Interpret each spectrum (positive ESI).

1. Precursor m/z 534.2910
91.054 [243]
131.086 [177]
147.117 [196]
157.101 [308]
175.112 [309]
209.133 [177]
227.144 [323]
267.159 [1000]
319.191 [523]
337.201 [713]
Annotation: Ion C25H44NO11+, likely [M+NH4]+ of C25H40O11; structure open. RT = 364 s.
Fragment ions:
- 337.201: C19H29O5+
- 267.159: C15H23O4+
- 227.144: C16H19O+
- 209.133: C16H17+
- 175.112: C12H15O+
- 157.101: C12H13+
- 147.117: C11H15+
- 131.086: C10H11+
- 91.054: C7H7+

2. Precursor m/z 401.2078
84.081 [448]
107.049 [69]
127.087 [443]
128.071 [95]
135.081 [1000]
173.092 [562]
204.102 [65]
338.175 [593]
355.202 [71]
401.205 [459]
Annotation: Ion C22H29N2O5+, likely [M+H]+ of C22H28N2O5; structure open. RT = 373 s.
Fragment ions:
- 401.205: C22H29N2O5+ precursor
- 355.202: C21H27N2O3+ loss of CH2O2
- 338.175: C21H24NO3+ loss of CH5NO2
- 204.102: C12H14NO2+
- 173.092: C7H13N2O3+
- 135.081: C9H11O+
- 128.071: C6H10NO2+
- 127.087: C6H11N2O+
- 107.049: C7H7O+
- 84.081: C5H10N+
Possible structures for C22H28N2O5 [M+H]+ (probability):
- 0.21 CC(C)(c1ccc(O)cc1)c1ccc(OC(=O)NCCCCC(N)C(=O)O)cc1 (in silico)
- 0.79 something else

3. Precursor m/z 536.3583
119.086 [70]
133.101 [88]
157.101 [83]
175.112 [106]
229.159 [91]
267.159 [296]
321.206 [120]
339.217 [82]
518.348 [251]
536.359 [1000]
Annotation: Ion formula C30H50NO7+; adduct and structure open. RT = 376 s.
Fragment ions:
- 536.359: C30H50NO7+ precursor
- 518.348: C30H48NO6+ loss of H2O
- 339.217: C19H31O5+
- 321.206: C19H29O4+
- 267.159: C15H23O4+
- 229.159: C16H21O+
- 175.112: C12H15O+
- 157.101: C12H13+
- 119.086: C9H11+

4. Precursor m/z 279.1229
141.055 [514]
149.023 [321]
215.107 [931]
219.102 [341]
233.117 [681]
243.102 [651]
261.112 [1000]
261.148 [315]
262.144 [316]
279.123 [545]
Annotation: Ion formula C15H19O5+; adduct and structure open. RT = 378 s.
Fragment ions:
- 279.123: C15H19O5+ precursor
- 261.112: C15H17O4+ loss of H2O
- 243.102: C15H15O3+ loss of 2 H2O
- 233.117: C14H17O3+ loss of CH2O2
- 219.102: C13H15O3+ loss of C2H4O2
- 215.107: C14H15O2+ loss of CH2O2 + H2O
- 149.023: C8H5O3+
- 141.055: C7H9O3+

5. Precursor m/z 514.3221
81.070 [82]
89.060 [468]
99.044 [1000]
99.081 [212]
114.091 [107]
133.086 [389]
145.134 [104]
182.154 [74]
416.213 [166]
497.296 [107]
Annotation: Ion C23H48NO11+, likely [M+NH4]+ of C23H44O11; structure open. RT = 380 s.
Fragment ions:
- 497.296: C23H45O11+ loss of NH3
- 416.213: C16H34NO11+ loss of C7H14
- 182.154: C11H20NO+
- 99.081: C6H11O+
- 99.044: C5H7O2+
- 89.060: C4H9O2+
- 81.070: C6H9+

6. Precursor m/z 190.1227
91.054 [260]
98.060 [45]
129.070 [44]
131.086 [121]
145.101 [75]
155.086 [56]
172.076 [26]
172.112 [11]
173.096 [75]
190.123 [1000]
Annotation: Ion C12H16NO+, likely [M+H]+ of C12H15NO; structure open. RT = 382 s.
Fragment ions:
- 190.123: C12H16NO+ precursor
- 173.096: C12H13O+ loss of NH3
- 172.112: C12H14N+ loss of H2O
- 155.086: C12H11+ loss of H2O + NH3
- 131.086: C10H11+ loss of C2H5NO
- 129.070: C10H9+ loss of C2H7NO
- 98.060: C5H8NO+ loss of C7H8
- 91.054: C7H7+ loss of C5H9NO

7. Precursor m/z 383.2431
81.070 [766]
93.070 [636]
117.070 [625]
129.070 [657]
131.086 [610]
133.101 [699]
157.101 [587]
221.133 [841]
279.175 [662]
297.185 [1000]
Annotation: Ion C21H35O6+, likely [M+H]+ of C21H34O6; structure open. RT = 384 s.
Fragment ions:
- 297.185: C20H25O2+ loss of CH10O4
- 279.175: C20H23O+
- 157.101: C12H13+
- 131.086: C10H11+
- 129.070: C10H9+
- 117.070: C9H9+
- 93.070: C7H9+
- 81.070: C6H9+
Possible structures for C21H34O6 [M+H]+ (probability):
- 0.10 COC(=O)CCCC=CCC1C(O)CC(O)C1C=CC(O)CCCC(C)=O
- 0.90 something else

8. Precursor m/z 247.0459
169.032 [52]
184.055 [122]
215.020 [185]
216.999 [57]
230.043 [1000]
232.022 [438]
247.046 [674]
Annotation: Ion C10H15O3S2+, likely [M+H]+ of C10H14O3S2; structure open. RT = 385 s.
Fragment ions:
- 247.046: C10H15O3S2+ precursor
- 232.022: C9H12O3S2+•
- 230.043: C10H14O2S2+•
- 216.999: C8H9O3S2+ loss of C2H6
- 215.020: C9H11O2S2+ loss of CH4O
- 184.055: C9H12O2S+•
- 169.032: C8H9O2S+ loss of C2H6OS

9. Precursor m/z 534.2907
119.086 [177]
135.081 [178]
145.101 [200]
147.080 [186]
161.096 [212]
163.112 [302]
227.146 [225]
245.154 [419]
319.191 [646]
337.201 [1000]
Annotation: Ion C25H44NO11+, likely [M+NH4]+ of C25H40O11; structure open. RT = 385 s.
Fragment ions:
- 337.201: C19H29O5+
- 245.154: C16H21O2+
- 163.112: C11H15O+
- 161.096: C11H13O+
- 147.080: C10H11O+
- 135.081: C9H11O+
- 119.086: C9H11+

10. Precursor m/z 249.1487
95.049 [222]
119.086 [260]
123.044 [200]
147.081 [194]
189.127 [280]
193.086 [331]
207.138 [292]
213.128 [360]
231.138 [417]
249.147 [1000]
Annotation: Unassigned. RT = 391 s

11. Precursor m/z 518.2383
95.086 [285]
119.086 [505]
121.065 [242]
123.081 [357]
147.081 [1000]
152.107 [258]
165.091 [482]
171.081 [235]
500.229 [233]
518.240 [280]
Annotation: Ion formula C27H36NO9+; adduct and structure open. RT = 392 s.
Fragment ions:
- 518.240: C27H36NO9+ precursor
- 500.229: C27H34NO8+ loss of H2O
- 171.081: C12H11O+
- 165.091: C10H13O2+
- 152.107: C9H14NO+
- 147.081: C10H11O+
- 123.081: C8H11O+
- 121.065: C8H9O+
- 119.086: C9H11+
- 95.086: C7H11+

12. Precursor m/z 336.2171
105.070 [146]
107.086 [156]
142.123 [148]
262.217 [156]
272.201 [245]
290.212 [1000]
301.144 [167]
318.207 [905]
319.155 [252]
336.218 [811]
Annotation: Ion formula C19H30NO4+; adduct and structure open. RT = 400 s.
Fragment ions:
- 336.218: C19H30NO4+ precursor
- 318.207: C19H28NO3+ loss of H2O
- 290.212: C18H28NO2+ loss of CH2O2
- 272.201: C18H26NO+ loss of CH2O2 + H2O
- 262.217: C17H28NO+ loss of C2H2O3
- 142.123: C8H16NO+
- 107.086: C8H11+
- 105.070: C8H9+

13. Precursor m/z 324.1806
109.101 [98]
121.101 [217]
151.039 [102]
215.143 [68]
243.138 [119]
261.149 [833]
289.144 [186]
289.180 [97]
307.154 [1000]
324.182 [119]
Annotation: Ion C17H26NO5+, likely [M+NH4]+ of C17H22O5; structure open. RT = 405 s.
Fragment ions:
- 324.182: C17H26NO5+ precursor
- 307.154: C17H23O5+ loss of NH3
- 289.144: C17H21O4+ loss of H2O + NH3
- 261.149: C16H21O3+ loss of CH5NO2
- 243.138: C16H19O2+ loss of CH7NO3
- 215.143: C15H19O+
- 151.039: C8H7O3+
- 109.101: C8H13+

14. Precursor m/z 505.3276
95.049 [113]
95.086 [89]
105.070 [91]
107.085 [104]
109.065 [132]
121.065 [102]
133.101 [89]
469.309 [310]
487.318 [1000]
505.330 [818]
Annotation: Ion formula C28H45N2O6+; adduct and structure open. RT = 411 s.
Fragment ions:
- 505.330: C28H45N2O6+ precursor
- 487.318: C28H43N2O5+ loss of H2O
- 121.065: C8H9O+
- 109.065: C7H9O+
- 107.085: C8H11+
- 105.070: C8H9+
- 95.086: C7H11+
- 95.049: C6H7O+

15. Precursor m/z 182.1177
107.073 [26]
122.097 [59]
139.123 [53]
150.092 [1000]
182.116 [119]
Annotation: Ion C10H16NO2+, likely [M+H]+ of C10H15NO2; structure open. Likely class: Pyridines and derivatives. RT = 416 s.
Fragment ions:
- 182.116: C10H16NO2+ precursor
- 150.092: C9H12NO+ loss of CH4O
- 122.097: C8H12N+ loss of C2H4O2

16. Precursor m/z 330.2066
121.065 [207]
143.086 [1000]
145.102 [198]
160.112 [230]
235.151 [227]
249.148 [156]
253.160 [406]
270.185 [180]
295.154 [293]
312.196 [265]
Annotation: Ion formula C20H28NO3+; adduct and structure open. RT = 423 s.
Fragment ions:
- 312.196: C20H26NO2+ loss of H2O
- 270.185: C18H24NO+ loss of C2H4O2
- 249.148: C15H21O3+ loss of C5H7N
- 160.112: C11H14N+
- 143.086: C11H11+
- 121.065: C8H9O+

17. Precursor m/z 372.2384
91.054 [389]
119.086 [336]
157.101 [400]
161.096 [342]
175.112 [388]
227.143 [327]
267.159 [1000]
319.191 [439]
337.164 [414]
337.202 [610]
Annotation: Ion C19H34NO6+, likely [M+NH4]+ of C19H30O6; structure open. RT = 425 s.
Fragment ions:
- 337.202: C19H29O5+ loss of H2O + NH3
- 319.191: C19H27O4+ loss of 2 H2O + NH3
- 267.159: C15H23O4+
- 227.143: C16H19O+
- 175.112: C12H15O+
- 161.096: C11H13O+
- 157.101: C12H13+
- 119.086: C9H11+
- 91.054: C7H7+

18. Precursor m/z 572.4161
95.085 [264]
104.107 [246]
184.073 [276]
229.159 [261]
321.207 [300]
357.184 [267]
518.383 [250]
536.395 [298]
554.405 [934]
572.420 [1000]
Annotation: Not annotated. RT = 426 s

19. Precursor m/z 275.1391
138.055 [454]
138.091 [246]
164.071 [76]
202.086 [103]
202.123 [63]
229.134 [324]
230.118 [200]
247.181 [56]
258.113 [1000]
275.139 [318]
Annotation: Ion C15H19N2O3+, likely [M+H]+ of C15H18N2O3; structure open. RT = 427 s.
Fragment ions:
- 275.139: C15H19N2O3+ precursor
- 258.113: C15H16NO3+ loss of NH3
- 230.118: C14H16NO2+ loss of CH3NO
- 229.134: C14H17N2O+ loss of CH2O2
- 202.123: C13H16NO+ loss of C2H3NO2
- 202.086: C12H12NO2+ loss of C3H7NO
- 164.071: C9H10NO2+
- 138.091: C8H12NO+
- 138.055: C7H8NO2+

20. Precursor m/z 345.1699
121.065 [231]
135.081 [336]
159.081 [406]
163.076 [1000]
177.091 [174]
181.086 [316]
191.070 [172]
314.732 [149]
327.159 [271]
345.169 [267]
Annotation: Ion formula C20H25O5+; adduct and structure open. RT = 428 s.
Fragment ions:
- 345.169: C20H25O5+ precursor
- 327.159: C20H23O4+ loss of H2O
- 191.070: C11H11O3+
- 181.086: C10H13O3+
- 177.091: C11H13O2+
- 163.076: C10H11O2+
- 159.081: C11H11O+
- 135.081: C9H11O+
- 121.065: C8H9O+

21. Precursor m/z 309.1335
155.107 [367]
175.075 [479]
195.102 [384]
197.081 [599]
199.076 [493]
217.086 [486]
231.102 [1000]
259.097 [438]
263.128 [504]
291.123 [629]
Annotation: Ion C16H21O6+, likely [M+H]+ of C16H20O6; structure open. RT = 436 s.
Fragment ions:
- 291.123: C16H19O5+ loss of H2O
- 263.128: C15H19O4+ loss of CH2O2
- 259.097: C15H15O4+ loss of CH6O2
- 231.102: C14H15O3+ loss of C2H6O3
- 217.086: C13H13O3+ loss of C3H8O3
- 199.076: C13H11O2+
- 197.081: C10H13O4+
- 195.102: C11H15O3+
- 175.075: C11H11O2+
- 155.107: C9H15O2+

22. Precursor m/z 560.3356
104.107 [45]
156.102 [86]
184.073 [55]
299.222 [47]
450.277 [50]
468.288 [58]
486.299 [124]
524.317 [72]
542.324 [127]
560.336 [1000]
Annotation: Ion C28H51NO8P+; neutral C28H50NO8P, RDBE 5; structure open. RT = 441 s.
Fragment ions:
- 560.336: C28H51NO8P+ precursor
- 542.324: C28H49NO7P+ loss of H2O
- 486.299: C25H45NO6P+ loss of C3H6O2
- 468.288: C25H43NO5P+ loss of C3H8O3
- 450.277: C25H41NO4P+
- 299.222: C17H31O4+
- 184.073: C5H15NO4P+
- 156.102: C8H14NO2+
- 104.107: C5H14NO+

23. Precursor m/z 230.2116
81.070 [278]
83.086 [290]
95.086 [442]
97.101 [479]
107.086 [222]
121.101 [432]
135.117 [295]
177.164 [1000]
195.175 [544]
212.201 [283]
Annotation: Ion formula C13H28NO2+; adduct and structure open. Likely class: Fatty Acyls. RT = 444 s.
Fragment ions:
- 212.201: C13H26NO+ loss of H2O
- 195.175: C13H23O+ loss of H2O + NH3
- 177.164: C13H21+ loss of 2 H2O + NH3
- 135.117: C10H15+ loss of C3H13NO2
- 107.086: C8H11+
- 97.101: C7H13+
- 95.086: C7H11+
- 83.086: C6H11+
- 81.070: C6H9+

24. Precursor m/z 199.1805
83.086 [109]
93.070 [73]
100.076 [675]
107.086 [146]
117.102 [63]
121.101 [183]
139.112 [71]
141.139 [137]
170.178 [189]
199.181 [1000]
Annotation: Ion C11H23N2O+, likely [M+H]+ of C11H22N2O; structure open. RT = 446 s.
Fragment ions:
- 199.181: C11H23N2O+ precursor
- 141.139: C8H17N2+ loss of C3H6O
- 139.112: C9H15O+ loss of C2H8N2
- 117.102: C5H13N2O+ loss of C6H10
- 107.086: C8H11+ loss of C3H12N2O
- 100.076: C5H10NO+ loss of C6H13N
- 93.070: C7H9+
- 83.086: C6H11+

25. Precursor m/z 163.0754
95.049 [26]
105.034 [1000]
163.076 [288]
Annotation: Ion formula C10H11O2+; adduct and structure open. RT = 448 s.
Fragment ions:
- 163.076: C10H11O2+ precursor
- 105.034: C7H5O+ loss of C3H6O

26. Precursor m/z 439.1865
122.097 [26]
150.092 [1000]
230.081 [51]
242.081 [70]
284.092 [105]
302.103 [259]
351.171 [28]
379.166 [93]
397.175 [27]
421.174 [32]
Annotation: Ion formula C24H27N2O6+; adduct and structure open. RT = 453 s.
Fragment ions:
- 379.166: C22H23N2O4+ loss of C2H4O2
- 302.103: C16H16NO5+
- 284.092: C16H14NO4+
- 242.081: C14H12NO3+
- 230.081: C13H12NO3+
- 150.092: C9H12NO+

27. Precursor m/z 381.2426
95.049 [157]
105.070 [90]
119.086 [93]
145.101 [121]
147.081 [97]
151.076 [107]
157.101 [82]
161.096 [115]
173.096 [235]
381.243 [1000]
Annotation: Ion formula C25H33O3+; adduct and structure open. RT = 454 s.
Fragment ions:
- 381.243: C25H33O3+ precursor
- 173.096: C12H13O+
- 161.096: C11H13O+
- 157.101: C12H13+
- 151.076: C9H11O2+
- 147.081: C10H11O+
- 119.086: C9H11+
- 105.070: C8H9+
- 95.049: C6H7O+

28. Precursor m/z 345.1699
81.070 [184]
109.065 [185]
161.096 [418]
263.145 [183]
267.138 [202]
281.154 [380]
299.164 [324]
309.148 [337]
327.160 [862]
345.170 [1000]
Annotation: Ion formula C20H25O5+; adduct and structure open. RT = 459 s.
Fragment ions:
- 345.170: C20H25O5+ precursor
- 327.160: C20H23O4+ loss of H2O
- 309.148: C20H21O3+ loss of 2 H2O
- 299.164: C19H23O3+ loss of CH2O2
- 281.154: C19H21O2+ loss of CH2O2 + H2O
- 267.138: C18H19O2+ loss of C2H6O3
- 161.096: C11H13O+
- 109.065: C7H9O+
- 81.070: C6H9+

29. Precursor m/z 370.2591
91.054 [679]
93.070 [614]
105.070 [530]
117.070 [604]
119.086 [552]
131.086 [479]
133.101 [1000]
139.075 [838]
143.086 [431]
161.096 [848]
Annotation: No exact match. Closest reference: 7-hydroxy-1,4a-dimethyl-9-oxo-7-propan-2-yl-2,3,4,4b,5,6,10,10a-octahydrophenanthrene-1-carboxylic acid, CC(C)C1(O)C=C2C(=O)CC3C(C)(C(=O)O)CCCC3(C)C2CC1 ([M+NH4]+ 352.2482), shifted by +18.0106 (+H2O). Ion formula C20H36NO5+. Treat the relationship as a lead only. RT = 460 s.
Fragment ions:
- 161.096: C11H13O+
- 143.086: C11H11+
- 139.075: C8H11O2+
- 131.086: C10H11+
- 119.086: C9H11+
- 117.070: C9H9+
- 105.070: C8H9+
- 93.070: C7H9+
- 91.054: C7H7+

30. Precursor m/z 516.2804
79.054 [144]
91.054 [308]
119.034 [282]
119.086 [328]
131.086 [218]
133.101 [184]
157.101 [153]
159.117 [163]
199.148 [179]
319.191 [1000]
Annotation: Ion C25H42NO10+, likely [M+NH4]+ of C25H38O10; structure open. RT = 462 s.
Fragment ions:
- 319.191: C19H27O4+
- 199.148: C15H19+
- 159.117: C12H15+
- 157.101: C12H13+
- 131.086: C10H11+
- 119.086: C9H11+
- 119.034: C4H7O4+
- 91.054: C7H7+
- 79.054: C6H7+

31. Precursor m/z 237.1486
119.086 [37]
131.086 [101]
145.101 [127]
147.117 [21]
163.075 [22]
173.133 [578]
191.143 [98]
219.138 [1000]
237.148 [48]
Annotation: Level 3: related to the [M+H]+ ion of Pterosin G, Cc1cc2c(c(C)c1CCO)C(=O)C(CO)C2, with +H2 (+2.0157 Da). Formula C14H20O3, [M+H]+. Most simply two more hydrogens (a reduced form), position undetermined. The formula is firmer than the structure. RT = 463 s.
Fragment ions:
- 237.148: C14H21O3+ precursor
- 219.138: C14H19O2+ loss of H2O
- 191.143: C13H19O+ loss of CH2O2
- 173.133: C13H17+ loss of CH2O2 + H2O
- 147.117: C11H15+ loss of C3H6O3
- 131.086: C10H11+
- 119.086: C9H11+

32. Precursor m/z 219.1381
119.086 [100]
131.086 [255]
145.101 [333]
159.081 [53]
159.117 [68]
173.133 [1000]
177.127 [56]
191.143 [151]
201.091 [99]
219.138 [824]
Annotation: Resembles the [M+H-H2O]+ spectrum of parthenolide (C=C1C(=O)OC2C1CCC(C)=CCCC1(C)OC21, m/z 231.1380); the precursor differs by -C. Ion formula C14H19O2+. The formula is firmer than the structure. Co-elutes with scan 31, which gives this ion as a fragment: possibly formed in the source. RT = 463 s.
Fragment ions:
- 219.138: C14H19O2+ precursor
- 191.143: C13H19O+ loss of CO
- 177.127: C12H17O+ loss of C2H2O
- 173.133: C13H17+ loss of CH2O2
- 159.117: C12H15+ loss of C2H4O2
- 159.081: C11H11O+ loss of C3H8O
- 131.086: C10H11+ loss of C4H8O2
- 119.086: C9H11+

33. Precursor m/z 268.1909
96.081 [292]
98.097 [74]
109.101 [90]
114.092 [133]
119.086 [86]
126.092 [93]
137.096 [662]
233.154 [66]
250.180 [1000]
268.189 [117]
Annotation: Ion formula C15H26NO3+; adduct and structure open. RT = 463 s.
Fragment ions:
- 268.189: C15H26NO3+ precursor
- 250.180: C15H24NO2+ loss of H2O
- 233.154: C15H21O2+ loss of H2O + NH3
- 137.096: C9H13O+
- 126.092: C7H12NO+
- 119.086: C9H11+
- 114.092: C6H12NO+
- 109.101: C8H13+
- 98.097: C6H12N+
- 96.081: C6H10N+
Possible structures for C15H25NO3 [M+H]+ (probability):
- 0.28 2-[1-[(2-oxoazepan-1-yl)methyl]cyclohexyl]acetic acid, O=C(O)CC1(CN2CCCCCC2=O)CCCCC1
- 0.72 something else

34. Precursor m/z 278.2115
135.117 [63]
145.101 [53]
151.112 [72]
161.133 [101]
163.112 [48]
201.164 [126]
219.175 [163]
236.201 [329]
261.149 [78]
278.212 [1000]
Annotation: Ion C17H28NO2+, likely [M+H]+ of C17H27NO2; structure open. RT = 474 s.
Fragment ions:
- 278.212: C17H28NO2+ precursor
- 236.201: C15H26NO+ loss of C2H2O
- 219.175: C15H23O+ loss of C2H5NO
- 201.164: C15H21+ loss of C2H7NO2
- 163.112: C11H15O+
- 161.133: C12H17+
- 151.112: C10H15O+
- 135.117: C10H15+

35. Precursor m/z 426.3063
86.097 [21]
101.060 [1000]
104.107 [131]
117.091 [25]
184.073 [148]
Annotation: Precursor ion composition C20H44NO8+; no structure assigned. RT = 477 s.
Fragment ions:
- 184.073: C9H12O4+•
- 101.060: C5H9O2+

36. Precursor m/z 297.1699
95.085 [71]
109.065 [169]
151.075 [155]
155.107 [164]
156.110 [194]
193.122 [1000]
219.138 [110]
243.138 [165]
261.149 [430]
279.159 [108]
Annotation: Ion formula C16H25O5+; adduct and structure open. RT = 484 s.
Fragment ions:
- 279.159: C16H23O4+ loss of H2O
- 261.149: C16H21O3+ loss of 2 H2O
- 243.138: C16H19O2+ loss of 3 H2O
- 219.138: C14H19O2+ loss of C2H6O3
- 193.122: C12H17O2+
- 155.107: C9H15O2+
- 151.075: C9H11O2+
- 109.065: C7H9O+
- 95.085: C7H11+

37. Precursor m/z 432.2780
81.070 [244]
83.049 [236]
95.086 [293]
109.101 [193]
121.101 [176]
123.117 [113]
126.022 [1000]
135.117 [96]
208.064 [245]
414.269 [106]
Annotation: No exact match. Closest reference: FA 20:3 amide of taurine ([M+H]+ 414.2673), shifted by +18.0106 (+H2O). Ion formula C22H42NO5S+. The formula is firmer than the structure. RT = 485 s.
Fragment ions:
- 208.064: C7H14NO4S+
- 135.117: C10H15+
- 126.022: C2H8NO3S+
- 123.117: C9H15+
- 109.101: C8H13+
- 95.086: C7H11+
- 81.070: C6H9+

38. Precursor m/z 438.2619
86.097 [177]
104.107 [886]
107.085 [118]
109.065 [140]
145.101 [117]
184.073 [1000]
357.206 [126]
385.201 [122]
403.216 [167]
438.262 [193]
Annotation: LPC 12:1, C20H40NO7P, [M+H]+; lysophosphatidylcholine by its class-specific fragments. RT = 490 s.
Fragment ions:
- 438.262: C20H41NO7P+ precursor
- 357.206: C18H32NO4P+•
- 184.073: C5H15NO4P+
- 109.065: C7H9O+
- 107.085: C8H11+
- 104.107: C5H14NO+
- 86.097: C5H12N+

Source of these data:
Source given for the study: Ocean Environmental Samples
Instrument: Q Exactive
Setting: ocean, CCE P2107 cruise
Method: Q Exactive
Dataset: 220420 CCEP2107JA EnvMetabOrbi
Repository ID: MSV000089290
